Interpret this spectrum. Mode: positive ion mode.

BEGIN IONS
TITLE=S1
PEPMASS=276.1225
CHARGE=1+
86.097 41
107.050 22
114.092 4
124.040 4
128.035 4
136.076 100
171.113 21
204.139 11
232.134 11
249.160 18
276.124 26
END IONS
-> Composition C15H18NO4+; not identified further. Confidence 1.00. Retention 461 s.
Fragment ions: 276.124: precursor; 232.134: C14H18NO2+ (loss of CO2); 204.139: C13H18NO+ (loss of C2O3); 136.076: C8H10NO+ (loss of C7H8O3); 128.035: C5H6NO3+ (loss of C10H12O); 124.040: C6H6NO2+ (loss of C9H12O2); 114.092: C6H12NO+ (loss of C9H6O3); 107.050: C7H7O+ (loss of C8H11NO3); 86.097: C5H12N+ (loss of C10H6O4)

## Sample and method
Source given for the study: cereal vinegar sediment (food)
Mass spectrometer: Q Exactive HF-X
Material: cereal vinegar sediment
Method: positive mode, HSS T3, Q Exactive HF-X
Extract: 80% methanol
Data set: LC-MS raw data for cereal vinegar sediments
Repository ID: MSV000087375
